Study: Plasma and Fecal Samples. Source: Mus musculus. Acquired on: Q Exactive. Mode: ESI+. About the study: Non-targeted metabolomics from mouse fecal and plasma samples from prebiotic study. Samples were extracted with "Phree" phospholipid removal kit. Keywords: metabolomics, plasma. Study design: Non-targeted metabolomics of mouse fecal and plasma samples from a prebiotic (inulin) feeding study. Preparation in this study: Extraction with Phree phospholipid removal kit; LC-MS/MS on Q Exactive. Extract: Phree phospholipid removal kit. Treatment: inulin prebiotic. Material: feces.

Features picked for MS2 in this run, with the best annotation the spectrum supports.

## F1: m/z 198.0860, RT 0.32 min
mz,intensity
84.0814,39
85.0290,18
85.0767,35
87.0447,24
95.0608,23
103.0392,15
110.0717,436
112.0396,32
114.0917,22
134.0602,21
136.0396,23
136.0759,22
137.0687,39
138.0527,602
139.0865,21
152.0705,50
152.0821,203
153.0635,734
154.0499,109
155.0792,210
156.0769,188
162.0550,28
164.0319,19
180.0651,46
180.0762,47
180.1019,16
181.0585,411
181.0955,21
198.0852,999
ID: Formula C6H13N3O3, ion [M+Na]+. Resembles Citrulline (C(CCNC(N)=O)C(N)C(=O)O) but not peak for peak; possibly an isomer. Class: Organic acids and derivatives / Carboxylic acids and derivatives.
Fragment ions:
  137.0687 C5H10N2NaO+ (CH3NO2 lost)
  138.0527 C5H9NNaO2+ (CH4N2O lost)
  153.0635 C5H10N2NaO2+ (CH3NO lost)
  155.0792 C5H12N2NaO2+ (HNCO lost)
  181.0585 C6H10N2NaO3+ (NH3 lost)
  198.0852 C6H13N3NaO3+ (precursor)

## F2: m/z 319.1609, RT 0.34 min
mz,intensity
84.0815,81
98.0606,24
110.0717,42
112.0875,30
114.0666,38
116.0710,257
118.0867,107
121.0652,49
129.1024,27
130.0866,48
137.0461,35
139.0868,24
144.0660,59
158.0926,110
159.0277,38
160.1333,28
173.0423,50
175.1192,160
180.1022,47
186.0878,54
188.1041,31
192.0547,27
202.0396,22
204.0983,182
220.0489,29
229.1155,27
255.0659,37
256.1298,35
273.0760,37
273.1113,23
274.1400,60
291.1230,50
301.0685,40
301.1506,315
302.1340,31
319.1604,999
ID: Ion C12H23N4O6+, likely [M+H]+ of C12H22N4O6; structure open.
Fragment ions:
  84.0815 C5H10N+
  98.0606 C5H8NO+
  110.0717 C5H8N3+
  112.0875 C5H10N3+
  114.0666 C4H8N3O+
  116.0710 C5H10NO2+
  118.0867 C5H12NO2+
  121.0652 C8H9O+
  129.1024 C6H13N2O+
  130.0866 C6H12NO2+
  137.0461 C5H5N4O+
  139.0868 C7H11N2O+
  144.0660 C6H10NO3+
  158.0926 C6H12N3O2+
  159.0277 C4H5N3O4+•
  160.1333 C8H18NO2+
  175.1192 C6H15N4O2+
  180.1022 C10H14NO2+
  186.0878 C7H12N3O3+
  188.1041 C7H14N3O3+
  204.0983 C7H14N3O4+
  229.1155 C5H17N4O6+ (C7H6 lost)
  256.1298 C11H18N3O4+ (CH5NO2 lost)
  274.1400 C11H20N3O5+ (CH3NO lost)
  301.1506 C12H21N4O5+ (H2O lost)
  302.1340 C12H20N3O6+ (NH3 lost)
  319.1604 C12H23N4O6+ (precursor)

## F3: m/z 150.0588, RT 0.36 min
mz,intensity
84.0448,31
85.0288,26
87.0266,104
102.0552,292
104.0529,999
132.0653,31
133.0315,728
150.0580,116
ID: Ion formula C5H12NO2S+; adduct and structure open. Likely class: Carboxylic acids and derivatives.
Fragment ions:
  87.0266 C4H7S+ (CH5NO2 lost)
  102.0552 C4H8NO2+ (CH4S lost)
  104.0529 C4H10NS+ (CH2O2 lost)
  133.0315 C5H9O2S+ (NH3 lost)
  150.0580 C5H12NO2S+ (precursor)

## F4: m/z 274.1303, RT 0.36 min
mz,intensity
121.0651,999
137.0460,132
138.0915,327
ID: Level 4: C13H15N5O2 | [M+H]+.
Fragment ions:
  121.0651 C8H9O+
  137.0460 C5H5N4O+
  138.0915 C8H12NO+

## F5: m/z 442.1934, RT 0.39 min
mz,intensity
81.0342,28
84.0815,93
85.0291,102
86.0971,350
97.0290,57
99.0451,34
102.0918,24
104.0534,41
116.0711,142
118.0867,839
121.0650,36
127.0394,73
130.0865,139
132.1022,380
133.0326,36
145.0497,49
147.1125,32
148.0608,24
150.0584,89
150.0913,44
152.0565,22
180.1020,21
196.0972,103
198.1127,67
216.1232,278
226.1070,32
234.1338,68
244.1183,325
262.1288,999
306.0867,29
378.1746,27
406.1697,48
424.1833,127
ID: Ion C17H32NO12+, likely [M+H]+ of C17H31NO12; structure open.
Fragment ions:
  84.0815 C5H10N+
  85.0291 C4H5O2+
  86.0971 C5H12N+
  97.0290 C5H5O2+
  116.0711 C5H10NO2+
  118.0867 C5H12NO2+
  127.0394 C6H7O3+
  130.0865 C6H12NO2+
  132.1022 C6H14NO2+
  145.0497 C6H9O4+
  150.0913 C9H12NO+
  196.0972 C10H14NO3+
  198.1127 C10H16NO3+
  216.1232 C10H18NO4+
  234.1338 C10H20NO5+
  244.1183 C11H18NO5+
  262.1288 C11H20NO6+
  406.1697 C17H28NO10+ (2 H2O lost)
  424.1833 C17H30NO11+ (H2O lost)

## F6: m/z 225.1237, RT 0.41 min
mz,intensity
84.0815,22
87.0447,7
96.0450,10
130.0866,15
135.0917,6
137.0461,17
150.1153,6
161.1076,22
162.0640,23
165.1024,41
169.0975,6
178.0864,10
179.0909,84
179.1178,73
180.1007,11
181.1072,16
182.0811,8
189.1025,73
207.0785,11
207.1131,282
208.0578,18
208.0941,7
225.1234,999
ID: Ion formula C11H17N2O3+; adduct and structure open.
Fragment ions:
  84.0815 C5H10N+
  130.0866 C6H12NO2+ (C5H5NO lost)
  161.1076 C10H13N2+ (CH2O2 + H2O lost)
  165.1024 C9H13N2O+ (C2H4O2 lost)
  179.1178 C10H15N2O+ (CH2O2 lost)
  189.1025 C11H13N2O+ (2 H2O lost)
  207.1131 C11H15N2O2+ (H2O lost)
  225.1234 C11H17N2O3+ (precursor)

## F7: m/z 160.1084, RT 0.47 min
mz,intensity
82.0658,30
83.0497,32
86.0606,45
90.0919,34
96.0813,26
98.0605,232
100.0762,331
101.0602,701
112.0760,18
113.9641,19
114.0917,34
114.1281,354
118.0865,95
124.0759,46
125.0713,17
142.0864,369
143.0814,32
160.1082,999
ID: Ion C6H14N3O2+, likely [M+H]+ of C6H13N3O2; structure open.
Ranked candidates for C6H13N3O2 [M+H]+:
  delta-guanidinovaleric acid, N=C(N)NCCCCC(=O)O: 0.14
  none of these: 0.86
Fragment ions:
  82.0658 C5H8N+ (CH6N2O2 lost)
  83.0497 C5H7O+ (CH7N3O lost)
  86.0606 C4H8NO+ (C2H6N2O lost)
  90.0919 C4H12NO+ (C2H2N2O lost)
  98.0605 C5H8NO+ (CH6N2O lost)
  100.0762 C5H10NO+ (CH4N2O lost)
  101.0602 C5H9O2+ (CH5N3 lost)
  118.0865 C5H12NO2+ (CH2N2 lost)
  143.0814 C6H11N2O2+ (NH3 lost)
  160.1082 C6H14N3O2+ (precursor)

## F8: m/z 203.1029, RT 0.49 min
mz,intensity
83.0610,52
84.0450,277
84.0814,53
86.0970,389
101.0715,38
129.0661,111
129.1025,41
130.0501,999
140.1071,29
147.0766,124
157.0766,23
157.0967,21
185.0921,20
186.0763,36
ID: Ion C8H15N2O4+, likely [M+H]+ of C8H14N2O4; structure open. Likely class: Carboxylic acids and derivatives.
Ranked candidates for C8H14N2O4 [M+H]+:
  propionylglutamine, CCC(=O)NC(CCC(N)=O)C(=O)O: 0.16
  2,2-bis(propanoylamino)acetic acid, CCC(=O)NC(NC(=O)CC)C(=O)O: 0.04
  none of these: 0.80
Fragment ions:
  83.0610 C4H7N2+
  84.0450 C4H6NO+
  84.0814 C5H10N+
  86.0970 C5H12N+
  129.0661 C5H9N2O2+ (C3H6O2 lost)
  129.1025 C6H13N2O+ (C2H2O3 lost)
  130.0501 C5H8NO3+ (C3H7NO lost)
  147.0766 C5H11N2O3+ (C3H4O lost)

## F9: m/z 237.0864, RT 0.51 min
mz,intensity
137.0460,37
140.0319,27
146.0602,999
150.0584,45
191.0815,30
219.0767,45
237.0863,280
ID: Ion formula C11H13N2O4+; adduct and structure open.
Ranked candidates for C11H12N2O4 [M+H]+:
  3-(3-hydroxy-2-oxo-2,3-dihydro-1H-indol-3-yl)-alanine, NC(CC1(O)C(=O)Nc2ccccc21)C(=O)O: 0.34
  O=C(O)C(Cc1c[nH]c2ccc(O)cc12)NO: 0.06
  Formylkynurenine, NC(CC(=O)c1ccccc1NC=O)C(=O)O: 0.04
  none of these: 0.56
Fragment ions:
  146.0602 C9H8NO+ (C2H5NO3 lost)
  219.0767 C11H11N2O3+ (H2O lost)
  237.0863 C11H13N2O4+ (precursor)

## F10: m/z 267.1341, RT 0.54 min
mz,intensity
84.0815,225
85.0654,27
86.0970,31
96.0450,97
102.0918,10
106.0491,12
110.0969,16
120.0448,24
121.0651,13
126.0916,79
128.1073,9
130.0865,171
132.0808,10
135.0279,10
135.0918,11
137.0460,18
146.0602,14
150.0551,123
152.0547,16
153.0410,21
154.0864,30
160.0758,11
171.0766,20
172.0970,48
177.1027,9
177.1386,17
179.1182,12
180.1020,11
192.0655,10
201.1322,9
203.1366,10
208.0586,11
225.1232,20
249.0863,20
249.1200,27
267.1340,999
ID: Ion formula C13H19N2O4+; adduct and structure open. Likely class: Carboxylic acids and derivatives.
Ranked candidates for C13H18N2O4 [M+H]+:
  CC(=O)NC(CCCCn1ccc(=O)cc1)C(=O)O (in silico): 0.12
  CC(=O)NC(CCCC[n+]1cccc(O)c1)C(=O)[O-] (in silico): 0.03
  none of these: 0.85
Fragment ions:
  84.0815 C5H10N+
  85.0654 C5H9O+
  86.0970 C5H12N+
  96.0450 C5H6NO+
  102.0918 C5H12NO+
  110.0969 C7H12N+
  120.0448 C7H6NO+
  121.0651 C8H9O+
  126.0916 C7H12NO+
  128.1073 C7H14NO+
  130.0865 C6H12NO2+
  132.0808 C9H10N+
  135.0918 C8H11N2+
  146.0602 C9H8NO+
  150.0551 C8H8NO2+
  154.0864 C8H12NO2+
  160.0758 C10H10NO+
  171.0766 C7H11N2O3+ (C6H8O lost)
  172.0970 C8H14NO3+ (C5H5NO lost)
  177.1386 C11H17N2+ (C2H2O4 lost)
  179.1182 C10H15N2O+ (C3H4O3 lost)
  180.1020 C10H14NO2+ (C3H5NO2 lost)
  192.0655 C10H10NO3+ (C3H9NO lost)
  225.1232 C11H17N2O3+ (C2H2O lost)
  267.1340 C13H19N2O4+ (precursor)

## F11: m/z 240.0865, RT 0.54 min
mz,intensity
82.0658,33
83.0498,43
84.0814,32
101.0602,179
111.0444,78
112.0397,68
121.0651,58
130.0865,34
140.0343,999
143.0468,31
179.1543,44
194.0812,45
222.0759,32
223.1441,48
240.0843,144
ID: Ion C11H14NO5+, likely [M+H]+ of C11H13NO5; structure open. Likely class: Pyridines and derivatives.
Fragment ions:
  83.0498 C5H7O+
  101.0602 C5H9O2+
  111.0444 C6H7O2+
  112.0397 C5H6NO2+
  121.0651 C8H9O+
  140.0343 C6H6NO3+
  194.0812 C10H12NO3+ (CH2O2 lost)
  240.0843 C11H14NO5+ (precursor)

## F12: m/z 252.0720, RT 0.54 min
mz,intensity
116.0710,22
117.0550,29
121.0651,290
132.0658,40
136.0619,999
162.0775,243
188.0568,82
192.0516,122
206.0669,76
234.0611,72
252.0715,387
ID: Ion C9H10N5O4+, likely [M+H]+ of C9H9N5O4; structure open.
Ranked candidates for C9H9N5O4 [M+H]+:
  2-(6-aminopurin-9-yl)butanedioic acid, Nc1ncnc2c1ncn2C(CC(=O)O)C(=O)O: 0.43
  2-(9H-purin-6-ylamino)butanedioic acid, O=C(O)CC(Nc1ncnc2[nH]cnc12)C(=O)O: 0.33
  none of these: 0.24
Fragment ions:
  136.0619 C5H6N5+
  162.0775 C7H8N5+ (C2H2O4 lost)
  188.0568 C8H6N5O+ (CH2O2 + H2O lost)
  192.0516 C7H6N5O2+ (C2H4O2 lost)
  206.0669 C8H8N5O2+ (CH2O2 lost)
  252.0715 C9H10N5O4+ (precursor)

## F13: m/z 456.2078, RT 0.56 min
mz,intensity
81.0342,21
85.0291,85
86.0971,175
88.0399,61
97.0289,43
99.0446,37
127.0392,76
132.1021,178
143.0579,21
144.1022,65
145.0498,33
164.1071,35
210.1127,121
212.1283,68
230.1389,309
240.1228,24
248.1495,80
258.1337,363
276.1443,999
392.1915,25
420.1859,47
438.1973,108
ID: Ion formula C18H34NO12+; adduct and structure open.
Fragment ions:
  85.0291 C4H5O2+
  86.0971 C5H12N+
  88.0399 C3H6NO2+
  97.0289 C5H5O2+
  127.0392 C6H7O3+
  132.1021 C6H14NO2+
  144.1022 C7H14NO2+
  210.1127 C11H16NO3+
  212.1283 C11H18NO3+
  230.1389 C11H20NO4+
  248.1495 C11H22NO5+
  258.1337 C12H20NO5+
  276.1443 C12H22NO6+
  420.1859 C18H30NO10+ (2 H2O lost)
  438.1973 C18H32NO11+ (H2O lost)

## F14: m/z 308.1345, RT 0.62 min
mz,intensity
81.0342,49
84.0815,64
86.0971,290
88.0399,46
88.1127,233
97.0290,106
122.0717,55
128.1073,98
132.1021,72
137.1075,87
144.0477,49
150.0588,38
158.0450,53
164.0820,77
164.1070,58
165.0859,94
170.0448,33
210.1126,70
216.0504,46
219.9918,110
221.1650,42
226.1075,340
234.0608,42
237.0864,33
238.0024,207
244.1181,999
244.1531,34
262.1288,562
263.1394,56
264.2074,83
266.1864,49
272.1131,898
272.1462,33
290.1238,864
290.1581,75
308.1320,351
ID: Ion C12H22NO8+, likely [M+H]+ of C12H21NO8; structure open. Likely class: Carboxylic acids and derivatives.
Ranked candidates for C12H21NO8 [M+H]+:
  CC(C)CC(NC(=O)C1OC(O)C(O)C(O)C1O)C(=O)O (in silico): 0.10
  none of these: 0.90
Fragment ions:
  81.0342 C5H5O+
  84.0815 C5H10N+
  86.0971 C5H12N+
  88.0399 C3H6NO2+
  88.1127 C5H14N+
  97.0290 C5H5O2+
  128.1073 C7H14NO+
  132.1021 C6H14NO2+
  158.0450 C6H8NO4+
  164.1070 C10H14NO+
  210.1126 C11H16NO3+ (CH6O5 lost)
  226.1075 C11H16NO4+ (CH6O4 lost)
  234.0608 C8H12NO7+ (C4H10O lost)
  244.1181 C11H18NO5+ (CH2O2 + H2O lost)
  262.1288 C11H20NO6+ (CH2O2 lost)
  272.1131 C12H18NO6+ (2 H2O lost)
  290.1238 C12H20NO7+ (H2O lost)
  308.1320 C12H22NO8+ (precursor)

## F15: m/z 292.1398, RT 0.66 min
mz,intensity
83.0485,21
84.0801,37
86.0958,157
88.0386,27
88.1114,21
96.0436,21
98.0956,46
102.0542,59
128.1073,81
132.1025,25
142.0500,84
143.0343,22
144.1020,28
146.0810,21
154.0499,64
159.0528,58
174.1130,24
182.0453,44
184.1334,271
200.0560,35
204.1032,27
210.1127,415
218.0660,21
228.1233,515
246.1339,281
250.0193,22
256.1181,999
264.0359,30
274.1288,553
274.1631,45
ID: Ion C12H22NO7+, likely [M+H]+ of C12H21NO7; structure open. Likely class: Carboxylic acids and derivatives.
Fragment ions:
  86.0958 C5H12N+
  128.1073 C7H14NO+
  142.0500 C6H8NO3+
  154.0499 C7H8NO3+
  184.1334 C10H18NO2+
  210.1127 C11H16NO3+ (CH6O4 lost)
  228.1233 C11H18NO4+ (CH2O2 + H2O lost)
  246.1339 C11H20NO5+ (CH2O2 lost)
  256.1181 C12H18NO5+ (2 H2O lost)
  274.1288 C12H20NO6+ (H2O lost)

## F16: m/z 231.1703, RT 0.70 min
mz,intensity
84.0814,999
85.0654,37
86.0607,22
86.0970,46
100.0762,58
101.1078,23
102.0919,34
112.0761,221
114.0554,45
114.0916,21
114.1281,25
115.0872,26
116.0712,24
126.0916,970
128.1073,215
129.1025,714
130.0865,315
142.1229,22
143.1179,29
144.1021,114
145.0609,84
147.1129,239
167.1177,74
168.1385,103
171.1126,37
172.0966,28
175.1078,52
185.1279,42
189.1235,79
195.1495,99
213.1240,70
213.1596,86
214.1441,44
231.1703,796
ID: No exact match. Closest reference: Lys-C4:0, CCCC(=O)NC(CCCCN)C(=O)O ([M+H]+ 217.1547), shifted by +14.0157 (+CH2). Ion C11H23N2O3+, neutral C11H22N2O3. Treat the relationship as a lead only.
Fragment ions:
  84.0814 C5H10N+
  85.0654 C5H9O+
  86.0970 C5H12N+
  101.1078 C5H13N2+
  102.0919 C5H12NO+
  112.0761 C6H10NO+
  116.0712 C5H10NO2+
  126.0916 C7H12NO+
  129.1025 C6H13N2O+
  130.0865 C6H12NO2+
  143.1179 C7H15N2O+ (C4H8O2 lost)
  144.1021 C7H14NO2+ (C4H9NO lost)
  147.1129 C6H15N2O2+ (C5H8O lost)
  168.1385 C10H18NO+ (CH5NO2 lost)
  195.1495 C11H19N2O+ (2 H2O lost)
  213.1596 C11H21N2O2+ (H2O lost)
  214.1441 C11H20NO3+ (NH3 lost)
  231.1703 C11H23N2O3+ (precursor)

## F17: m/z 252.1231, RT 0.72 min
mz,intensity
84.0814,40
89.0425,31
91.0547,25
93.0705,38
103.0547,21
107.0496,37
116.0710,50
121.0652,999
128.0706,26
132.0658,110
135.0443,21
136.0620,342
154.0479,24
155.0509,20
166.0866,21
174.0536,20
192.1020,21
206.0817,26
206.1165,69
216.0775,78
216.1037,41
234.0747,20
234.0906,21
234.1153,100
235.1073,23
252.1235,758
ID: Ion formula C13H18NO4+; adduct and structure open.
Fragment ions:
  84.0814 C5H10N+
  116.0710 C5H10NO2+
  121.0652 C8H9O+
  132.0658 C5H10NO3+
  252.1235 C13H18NO4+ (precursor)

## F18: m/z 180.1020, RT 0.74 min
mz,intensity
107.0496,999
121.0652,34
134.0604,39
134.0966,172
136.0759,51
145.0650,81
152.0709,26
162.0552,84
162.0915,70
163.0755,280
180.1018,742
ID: Ion C10H14NO2+, likely [M+H]+ of C10H13NO2; structure open.
Fragment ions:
  107.0496 C7H7O+ (C3H7NO lost)
  134.0966 C9H12N+ (CH2O2 lost)
  136.0759 C8H10NO+ (C2H4O lost)
  145.0650 C10H9O+ (H2O + NH3 lost)
  162.0915 C10H12NO+ (H2O lost)
  163.0755 C10H11O2+ (NH3 lost)
  180.1018 C10H14NO2+ (precursor)
